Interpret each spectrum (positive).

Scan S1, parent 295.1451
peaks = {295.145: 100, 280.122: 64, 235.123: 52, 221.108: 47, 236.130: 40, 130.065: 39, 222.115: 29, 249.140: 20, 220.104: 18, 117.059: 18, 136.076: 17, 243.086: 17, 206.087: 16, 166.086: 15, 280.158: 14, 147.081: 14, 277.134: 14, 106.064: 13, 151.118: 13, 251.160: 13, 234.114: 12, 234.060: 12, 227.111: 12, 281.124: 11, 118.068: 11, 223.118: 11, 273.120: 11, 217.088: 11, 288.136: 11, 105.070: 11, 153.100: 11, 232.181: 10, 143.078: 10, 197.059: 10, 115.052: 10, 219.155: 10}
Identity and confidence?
Best ion formula, uncertain: C18H19N2O2+. (p = 0.84). RT = 414 s.
Annotated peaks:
  m/z 295.145 C18H19N2O2+ precursor
  m/z 277.134 C18H17N2O+
  m/z 249.140 C17H17N2+
  m/z 235.123 C16H15N2+
  m/z 227.111 C15H15O2+
  m/z 221.108 C15H13N2+
  m/z 197.059 C13H9O2+
  m/z 166.086 C9H12NO2+
  m/z 147.081 C10H11O+
  m/z 136.076 C8H10NO+
  m/z 130.065 C9H8N+
  m/z 115.052 C4H7N2O2+
  m/z 106.064 C7H8N+
  m/z 105.070 C8H9+

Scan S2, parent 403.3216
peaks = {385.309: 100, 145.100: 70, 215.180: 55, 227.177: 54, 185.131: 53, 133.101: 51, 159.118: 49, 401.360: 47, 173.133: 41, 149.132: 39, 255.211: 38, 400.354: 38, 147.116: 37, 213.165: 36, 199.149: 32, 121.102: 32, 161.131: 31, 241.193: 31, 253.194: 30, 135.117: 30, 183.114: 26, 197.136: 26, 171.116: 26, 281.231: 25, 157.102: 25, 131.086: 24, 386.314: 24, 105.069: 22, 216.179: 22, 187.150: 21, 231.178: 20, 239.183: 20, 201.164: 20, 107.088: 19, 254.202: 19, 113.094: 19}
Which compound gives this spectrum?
Ion formula C26H43O3+; adduct and structure open. Class: Steroids and steroid derivatives. (p = 0.98). RT = 415 s.
Annotated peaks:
  m/z 385.309 C26H41O2+
  m/z 255.211 C19H27+
  m/z 231.178 C16H23O+
  m/z 215.180 C16H23+
  m/z 213.165 C16H21+
  m/z 201.164 C15H21+
  m/z 199.149 C15H19+
  m/z 197.136 C15H17+
  m/z 187.150 C14H19+
  m/z 173.133 C13H17+
  m/z 171.116 C13H15+
  m/z 159.118 C12H15+
  m/z 157.102 C12H13+
  m/z 149.132 C11H17+
  m/z 145.100 C11H13+
  m/z 135.117 C10H15+
  m/z 133.101 C10H13+
  m/z 131.086 C10H11+
  m/z 121.102 C9H13+
  m/z 105.069 C8H9+

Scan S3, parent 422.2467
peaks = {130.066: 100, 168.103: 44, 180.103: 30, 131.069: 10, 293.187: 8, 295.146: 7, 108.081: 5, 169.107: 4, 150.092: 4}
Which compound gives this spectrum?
Likely formula C25H31N3O3 ([M+H]+, ion C25H32N3O3+). (p = 0.90). RT = 419 s.
Annotated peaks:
  m/z 295.146 C18H19N2O2+
  m/z 293.187 C16H25N2O3+
  m/z 168.103 C9H14NO2+
  m/z 150.092 C9H12NO+
  m/z 130.066 C9H8N+
  m/z 108.081 C7H10N+

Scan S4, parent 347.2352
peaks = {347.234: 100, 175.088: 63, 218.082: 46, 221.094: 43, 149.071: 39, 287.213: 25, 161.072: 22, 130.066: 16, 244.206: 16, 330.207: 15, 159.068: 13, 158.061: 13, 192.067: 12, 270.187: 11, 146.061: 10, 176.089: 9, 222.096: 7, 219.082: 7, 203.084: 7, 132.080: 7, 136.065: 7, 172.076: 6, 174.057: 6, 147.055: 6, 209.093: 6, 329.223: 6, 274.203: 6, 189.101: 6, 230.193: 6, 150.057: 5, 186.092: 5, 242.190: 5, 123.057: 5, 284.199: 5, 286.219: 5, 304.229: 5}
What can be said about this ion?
Likely formula C20H30N2O3 ([M+H]+, ion C20H31N2O3+). (p = 0.89). RT = 426 s.
Annotated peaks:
  m/z 347.234 C20H31N2O3+ precursor
  m/z 330.207 C20H28NO3+
  m/z 329.223 C20H29N2O2+
  m/z 304.229 C19H30NO2+
  m/z 287.213 C18H27N2O+
  m/z 286.219 C19H28NO+
  m/z 270.187 C18H24NO+
  m/z 244.206 C17H26N+
  m/z 242.190 C17H24N+
  m/z 230.193 C16H24N+
  m/z 221.094 C11H13N2O3+
  m/z 218.082 C12H12NO3+
  m/z 209.093 C10H13N2O3+
  m/z 203.084 C11H11N2O2+
  m/z 192.067 C10H10NO3+
  m/z 189.101 C11H13N2O+
  m/z 186.092 C12H12NO+
  m/z 175.088 C10H11N2O+
  m/z 174.057 C10H8NO2+
  m/z 172.076 C11H10NO+
  m/z 161.072 C9H9N2O+
  m/z 158.061 C10H8NO+
  m/z 150.057 C8H8NO2+
  m/z 149.071 C8H9N2O+
  m/z 147.055 C8H7N2O+
  m/z 146.061 C9H8NO+
  m/z 132.080 C9H10N+
  m/z 130.066 C9H8N+
  m/z 123.057 C6H7N2O+

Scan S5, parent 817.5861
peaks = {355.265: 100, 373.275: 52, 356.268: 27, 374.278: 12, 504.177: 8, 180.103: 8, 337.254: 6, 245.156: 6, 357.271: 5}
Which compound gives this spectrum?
Ion formula C48H81O10+; adduct and structure open. (p = 1.00). RT = 426 s.
Chance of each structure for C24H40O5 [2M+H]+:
  cholic acid, CC(CCC(=O)O)C1CCC2C3C(O)CC4CC(O)CCC4(C)C3CC(O)C12C 0.30
  other 0.70
Annotated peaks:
  m/z 373.275 C24H37O3+
  m/z 355.265 C24H35O2+
  m/z 337.254 C24H33O+
  m/z 245.156 C16H21O2+

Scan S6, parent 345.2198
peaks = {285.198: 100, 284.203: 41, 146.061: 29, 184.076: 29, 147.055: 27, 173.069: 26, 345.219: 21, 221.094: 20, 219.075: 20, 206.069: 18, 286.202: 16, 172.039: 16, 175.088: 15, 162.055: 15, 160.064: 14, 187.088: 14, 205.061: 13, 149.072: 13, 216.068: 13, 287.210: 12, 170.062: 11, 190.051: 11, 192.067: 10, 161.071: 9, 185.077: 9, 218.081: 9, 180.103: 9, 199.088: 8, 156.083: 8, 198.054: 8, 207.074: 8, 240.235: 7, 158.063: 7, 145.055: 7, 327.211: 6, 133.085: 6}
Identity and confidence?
Likely formula C20H28N2O3 ([M+H]+, ion C20H29N2O3+). (p = 0.81). RT = 435 s.
Annotated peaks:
  m/z 345.219 C20H29N2O3+ precursor
  m/z 327.211 C20H27N2O2+
  m/z 287.210 C18H27N2O+
  m/z 285.198 C18H25N2O+
  m/z 284.203 C19H26NO+
  m/z 221.094 C11H13N2O3+
  m/z 218.081 C12H12NO3+
  m/z 216.068 C12H10NO3+
  m/z 205.061 C10H9N2O3+
  m/z 199.088 C12H11N2O+
  m/z 192.067 C10H10NO3+
  m/z 190.051 C10H8NO3+
  m/z 187.088 C11H11N2O+
  m/z 184.076 C12H10NO+
  m/z 175.088 C10H11N2O+
  m/z 172.039 C10H6NO2+
  m/z 170.062 C11H8NO+
  m/z 162.055 C9H8NO2+
  m/z 161.071 C9H9N2O+
  m/z 158.063 C10H8NO+
  m/z 156.083 C11H10N+
  m/z 149.072 C8H9N2O+
  m/z 147.055 C8H7N2O+
  m/z 146.061 C9H8NO+

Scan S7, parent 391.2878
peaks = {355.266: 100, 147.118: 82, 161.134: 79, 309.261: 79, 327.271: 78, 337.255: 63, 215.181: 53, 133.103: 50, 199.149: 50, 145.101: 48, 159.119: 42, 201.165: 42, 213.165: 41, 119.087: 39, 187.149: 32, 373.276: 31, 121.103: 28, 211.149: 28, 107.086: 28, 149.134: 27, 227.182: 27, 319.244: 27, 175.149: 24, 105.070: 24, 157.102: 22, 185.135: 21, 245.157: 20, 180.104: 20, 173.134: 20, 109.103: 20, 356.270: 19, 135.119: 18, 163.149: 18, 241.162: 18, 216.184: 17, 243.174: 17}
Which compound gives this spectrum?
Neutral formula C24H38O4 ([M+H]+); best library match 12-Ketolithocholic acid, SMILES CC(CCC(=O)O)C1CCC2C3CCC4CC(O)CCC4(C)C3CC(=O)C12C. RT = 449 s.
Annotated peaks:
  m/z 373.276 C24H37O3+
  m/z 355.266 C24H35O2+
  m/z 337.255 C24H33O+
  m/z 327.271 C23H35O+
  m/z 319.244 C24H31+
  m/z 309.261 C23H33+
  m/z 245.157 C16H21O2+
  m/z 227.182 C17H23+
  m/z 215.181 C16H23+
  m/z 213.165 C16H21+
  m/z 211.149 C16H19+
  m/z 201.165 C15H21+
  m/z 199.149 C15H19+
  m/z 187.149 C14H19+
  m/z 185.135 C14H17+
  m/z 175.149 C13H19+
  m/z 173.134 C13H17+
  m/z 163.149 C12H19+
  m/z 161.134 C12H17+
  m/z 159.119 C12H15+
  m/z 157.102 C12H13+
  m/z 149.134 C11H17+
  m/z 147.118 C11H15+
  m/z 145.101 C11H13+
  m/z 135.119 C10H15+
  m/z 133.103 C10H13+
  m/z 121.103 C9H13+
  m/z 119.087 C9H11+
  m/z 109.103 C8H13+
  m/z 107.086 C8H11+
  m/z 105.070 C8H9+

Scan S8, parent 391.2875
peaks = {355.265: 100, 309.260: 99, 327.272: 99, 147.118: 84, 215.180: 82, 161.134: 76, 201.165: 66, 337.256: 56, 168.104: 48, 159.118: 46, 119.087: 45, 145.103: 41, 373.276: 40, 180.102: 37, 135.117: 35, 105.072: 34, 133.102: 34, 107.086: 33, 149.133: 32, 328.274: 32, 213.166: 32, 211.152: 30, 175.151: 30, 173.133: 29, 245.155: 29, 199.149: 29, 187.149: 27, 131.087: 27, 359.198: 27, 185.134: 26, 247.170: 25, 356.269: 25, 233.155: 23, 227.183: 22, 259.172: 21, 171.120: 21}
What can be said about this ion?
[M+H]+, C24H38O4, CC(CCC(=O)O)C1CCC2C3CCC4CC(O)CCC4(C)C3CC(=O)C12C, 12-Ketolithocholic acid [level 2]. Compound class: Lipids and lipid-like molecules > Steroids and steroid derivatives. RT = 451 s.
Annotated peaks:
  m/z 373.276 C24H37O3+
  m/z 355.265 C24H35O2+
  m/z 337.256 C24H33O+
  m/z 327.272 C23H35O+
  m/z 309.260 C23H33+
  m/z 259.172 C17H23O2+
  m/z 247.170 C16H23O2+
  m/z 245.155 C16H21O2+
  m/z 227.183 C17H23+
  m/z 215.180 C16H23+
  m/z 213.166 C16H21+
  m/z 211.152 C16H19+
  m/z 201.165 C15H21+
  m/z 199.149 C15H19+
  m/z 187.149 C14H19+
  m/z 185.134 C14H17+
  m/z 175.151 C13H19+
  m/z 173.133 C13H17+
  m/z 161.134 C12H17+
  m/z 159.118 C12H15+
  m/z 149.133 C11H17+
  m/z 147.118 C11H15+
  m/z 145.103 C11H13+
  m/z 135.117 C10H15+
  m/z 133.102 C10H13+
  m/z 131.087 C10H11+
  m/z 119.087 C9H11+
  m/z 107.086 C8H11+
  m/z 105.072 C8H9+

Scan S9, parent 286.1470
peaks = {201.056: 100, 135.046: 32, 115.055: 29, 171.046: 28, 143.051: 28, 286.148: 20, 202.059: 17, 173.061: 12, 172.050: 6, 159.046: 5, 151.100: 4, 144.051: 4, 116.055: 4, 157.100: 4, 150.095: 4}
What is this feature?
Ion formula C17H20NO3+; adduct and structure open. Class: Benzodioxoles. (p = 1.00). RT = 454 s.
Annotated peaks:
  m/z 286.148 C17H20NO3+ precursor
  m/z 201.056 C12H9O3+
  m/z 173.061 C11H9O2+
  m/z 171.046 C11H7O2+
  m/z 159.046 C10H7O2+
  m/z 143.051 C10H7O+
  m/z 135.046 C8H7O2+
  m/z 115.055 C9H7+

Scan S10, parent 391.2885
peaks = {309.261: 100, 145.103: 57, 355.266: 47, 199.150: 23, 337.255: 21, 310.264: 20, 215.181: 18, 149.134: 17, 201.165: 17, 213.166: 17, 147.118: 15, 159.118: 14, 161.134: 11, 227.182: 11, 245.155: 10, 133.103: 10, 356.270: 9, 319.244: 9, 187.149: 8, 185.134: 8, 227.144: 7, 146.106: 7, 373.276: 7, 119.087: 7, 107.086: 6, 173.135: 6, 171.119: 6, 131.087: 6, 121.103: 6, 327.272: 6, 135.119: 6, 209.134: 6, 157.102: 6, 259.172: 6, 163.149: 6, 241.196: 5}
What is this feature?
Ion formula C24H39O4+; adduct and structure open. Class: Steroids and steroid derivatives. (p = 1.00). RT = 467 s.
Annotated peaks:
  m/z 373.276 C24H37O3+
  m/z 355.266 C24H35O2+
  m/z 337.255 C24H33O+
  m/z 327.272 C23H35O+
  m/z 319.244 C24H31+
  m/z 309.261 C23H33+
  m/z 259.172 C17H23O2+
  m/z 245.155 C16H21O2+
  m/z 241.196 C18H25+
  m/z 227.182 C17H23+
  m/z 215.181 C16H23+
  m/z 213.166 C16H21+
  m/z 209.134 C16H17+
  m/z 201.165 C15H21+
  m/z 199.150 C15H19+
  m/z 187.149 C14H19+
  m/z 185.134 C14H17+
  m/z 173.135 C13H17+
  m/z 171.119 C13H15+
  m/z 163.149 C12H19+
  m/z 161.134 C12H17+
  m/z 159.118 C12H15+
  m/z 157.102 C12H13+
  m/z 149.134 C11H17+
  m/z 147.118 C11H15+
  m/z 145.103 C11H13+
  m/z 135.119 C10H15+
  m/z 133.103 C10H13+
  m/z 131.087 C10H11+
  m/z 121.103 C9H13+
  m/z 119.087 C9H11+
  m/z 107.086 C8H11+

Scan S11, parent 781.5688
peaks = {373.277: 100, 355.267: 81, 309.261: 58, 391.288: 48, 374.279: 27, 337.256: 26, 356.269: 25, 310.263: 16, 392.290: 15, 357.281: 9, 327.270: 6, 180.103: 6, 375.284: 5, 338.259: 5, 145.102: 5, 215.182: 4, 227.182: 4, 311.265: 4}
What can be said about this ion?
Ion formula C48H77O8+; adduct and structure open. Class: Steroids and steroid derivatives. (p = 1.00). RT = 472 s.
Annotated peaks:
  m/z 391.288 C24H39O4+
  m/z 373.277 C24H37O3+
  m/z 357.281 C24H37O2+
  m/z 355.267 C24H35O2+
  m/z 337.256 C24H33O+
  m/z 327.270 C23H35O+
  m/z 309.261 C23H33+
  m/z 227.182 C17H23+
  m/z 215.182 C16H23+
  m/z 145.102 C11H13+

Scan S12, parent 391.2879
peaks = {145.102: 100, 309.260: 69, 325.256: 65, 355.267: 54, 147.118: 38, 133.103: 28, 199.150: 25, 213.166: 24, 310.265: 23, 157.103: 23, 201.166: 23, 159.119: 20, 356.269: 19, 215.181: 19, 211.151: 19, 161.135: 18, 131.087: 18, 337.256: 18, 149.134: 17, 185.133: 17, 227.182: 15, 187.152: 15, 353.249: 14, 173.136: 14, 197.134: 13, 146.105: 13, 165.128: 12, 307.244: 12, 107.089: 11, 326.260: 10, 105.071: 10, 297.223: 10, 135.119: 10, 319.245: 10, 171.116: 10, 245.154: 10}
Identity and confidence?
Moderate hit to 12-Ketolithocholic acid, CC(CCC(=O)O)C1CCC2C3CCC4CC(O)CCC4(C)C3CC(=O)C12C; C24H38O4 as [M+H]+. The formula is firmer than the structure. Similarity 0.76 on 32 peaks. RT = 481 s.
Annotated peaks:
  m/z 355.267 C24H35O2+
  m/z 337.256 C24H33O+
  m/z 319.245 C24H31+
  m/z 309.260 C23H33+
  m/z 245.154 C16H21O2+
  m/z 227.182 C17H23+
  m/z 215.181 C16H23+
  m/z 213.166 C16H21+
  m/z 201.166 C15H21+
  m/z 199.150 C15H19+
  m/z 185.133 C14H17+
  m/z 173.136 C13H17+
  m/z 171.116 C13H15+
  m/z 161.135 C12H17+
  m/z 159.119 C12H15+
  m/z 157.103 C12H13+
  m/z 149.134 C11H17+
  m/z 147.118 C11H15+
  m/z 145.102 C11H13+
  m/z 135.119 C10H15+
  m/z 133.103 C10H13+
  m/z 131.087 C10H11+
  m/z 105.071 C8H9+

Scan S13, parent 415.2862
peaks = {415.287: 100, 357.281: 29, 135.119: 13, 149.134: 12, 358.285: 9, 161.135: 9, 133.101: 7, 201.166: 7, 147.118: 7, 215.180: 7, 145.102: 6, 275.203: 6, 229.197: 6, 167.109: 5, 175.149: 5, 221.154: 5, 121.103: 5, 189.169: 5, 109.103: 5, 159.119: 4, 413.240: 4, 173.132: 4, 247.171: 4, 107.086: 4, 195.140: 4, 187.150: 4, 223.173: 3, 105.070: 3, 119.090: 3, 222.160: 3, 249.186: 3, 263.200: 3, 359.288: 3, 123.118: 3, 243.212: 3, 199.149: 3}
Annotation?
Ion formula C24H40NaO4+; adduct and structure open. Class: Steroids and steroid derivatives. (p = 1.00). RT = 500 s.
Annotated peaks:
  m/z 415.287 C24H40NaO4+ precursor
  m/z 275.203 C18H27O2+
  m/z 223.173 C14H23O2+
  m/z 201.166 C15H21+
  m/z 195.140 C12H19O2+
  m/z 187.150 C14H19+
  m/z 175.149 C13H19+
  m/z 167.109 C10H15O2+
  m/z 161.135 C12H17+
  m/z 159.119 C12H15+
  m/z 149.134 C11H17+
  m/z 147.118 C11H15+
  m/z 145.102 C11H13+
  m/z 135.119 C10H15+
  m/z 123.118 C9H15+
  m/z 121.103 C9H13+
  m/z 109.103 C8H13+

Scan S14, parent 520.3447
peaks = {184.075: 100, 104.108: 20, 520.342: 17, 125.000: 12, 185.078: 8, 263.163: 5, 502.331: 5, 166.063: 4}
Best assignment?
Lipid: LPC 18:2 (C26H50NO7P, [M+H]+). The chain is known only by its carbons and double bonds. RT = 529 s.
Annotated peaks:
  m/z 520.342 C26H51NO7P+ precursor
  m/z 502.331 C26H49NO6P+
  m/z 263.163 C16H23O3+
  m/z 166.063 C5H13NO3P+
  m/z 125.000 C2H6O4P+
  m/z 104.108 C5H14NO+

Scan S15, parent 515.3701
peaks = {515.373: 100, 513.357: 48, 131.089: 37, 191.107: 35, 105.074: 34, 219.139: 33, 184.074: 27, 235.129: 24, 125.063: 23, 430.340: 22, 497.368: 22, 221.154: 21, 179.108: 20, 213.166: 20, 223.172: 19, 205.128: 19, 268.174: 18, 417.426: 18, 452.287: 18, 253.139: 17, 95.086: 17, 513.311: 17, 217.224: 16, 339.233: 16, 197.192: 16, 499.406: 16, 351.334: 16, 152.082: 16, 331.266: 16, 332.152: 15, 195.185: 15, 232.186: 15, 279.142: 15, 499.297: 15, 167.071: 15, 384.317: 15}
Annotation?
Unassigned. RT = 532 s

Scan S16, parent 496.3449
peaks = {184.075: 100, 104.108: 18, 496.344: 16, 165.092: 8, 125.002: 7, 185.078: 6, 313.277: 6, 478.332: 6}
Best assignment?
Fragments are those of a lysophosphatidylcholine. Mass fits LPC 16:0, C24H50NO7P, as [M+H]+. RT = 547 s.
Annotated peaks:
  m/z 496.344 C24H51NO7P+ precursor
  m/z 478.332 C24H49NO6P+
  m/z 313.277 C19H37O3+
  m/z 165.092 C10H13O2+
  m/z 125.002 C2H6O4P+
  m/z 104.108 C5H14NO+

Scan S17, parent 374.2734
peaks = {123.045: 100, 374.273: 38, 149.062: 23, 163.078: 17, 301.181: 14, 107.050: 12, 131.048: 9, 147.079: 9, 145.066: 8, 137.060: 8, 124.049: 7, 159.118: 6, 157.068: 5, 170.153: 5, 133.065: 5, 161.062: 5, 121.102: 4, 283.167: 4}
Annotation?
Ion formula C23H36NO3+; adduct and structure open. Class: Phenols. (p = 1.00). RT = 553 s.
Annotated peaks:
  m/z 374.273 C23H36NO3+ precursor
  m/z 301.181 C19H25O3+
  m/z 170.153 C10H20NO+
  m/z 163.078 C10H11O2+
  m/z 161.062 C10H9O2+
  m/z 159.118 C12H15+
  m/z 149.062 C9H9O2+
  m/z 145.066 C10H9O+
  m/z 137.060 C8H9O2+
  m/z 133.065 C9H9O+
  m/z 131.048 C9H7O+
  m/z 123.045 C7H7O2+
  m/z 121.102 C9H13+
  m/z 107.050 C7H7O+

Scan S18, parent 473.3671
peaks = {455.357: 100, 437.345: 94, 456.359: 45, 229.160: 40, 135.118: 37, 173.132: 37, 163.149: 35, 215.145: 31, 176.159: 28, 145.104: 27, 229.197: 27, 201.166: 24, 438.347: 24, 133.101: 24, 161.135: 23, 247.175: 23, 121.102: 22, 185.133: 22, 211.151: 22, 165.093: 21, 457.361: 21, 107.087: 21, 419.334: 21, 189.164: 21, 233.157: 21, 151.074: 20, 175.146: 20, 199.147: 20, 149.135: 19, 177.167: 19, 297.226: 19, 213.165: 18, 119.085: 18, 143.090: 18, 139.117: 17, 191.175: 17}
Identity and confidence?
Ion formula C30H49O4+; adduct and structure open. (p = 0.99). RT = 554 s.
Annotated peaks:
  m/z 455.357 C30H47O3+
  m/z 437.345 C30H45O2+
  m/z 419.334 C30H43O+
  m/z 297.226 C21H29O+
  m/z 233.157 C15H21O2+
  m/z 229.197 C17H25+
  m/z 229.160 C16H21O+
  m/z 215.145 C15H19O+
  m/z 213.165 C16H21+
  m/z 211.151 C16H19+
  m/z 201.166 C15H21+
  m/z 199.147 C15H19+
  m/z 189.164 C14H21+
  m/z 185.133 C14H17+
  m/z 173.132 C13H17+
  m/z 165.093 C10H13O2+
  m/z 163.149 C12H19+
  m/z 161.135 C12H17+
  m/z 145.104 C11H13+
  m/z 135.118 C10H15+
  m/z 133.101 C10H13+
  m/z 121.102 C9H13+
  m/z 119.085 C9H11+
  m/z 107.087 C8H11+

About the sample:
The study covers: Homo sapiens, Rattus norvegicus
Instrument: maXis
Preparation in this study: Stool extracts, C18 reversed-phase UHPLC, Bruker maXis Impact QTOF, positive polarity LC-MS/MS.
Material: stool
Method: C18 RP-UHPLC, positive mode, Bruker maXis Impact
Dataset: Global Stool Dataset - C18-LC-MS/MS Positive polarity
Tags: Stool
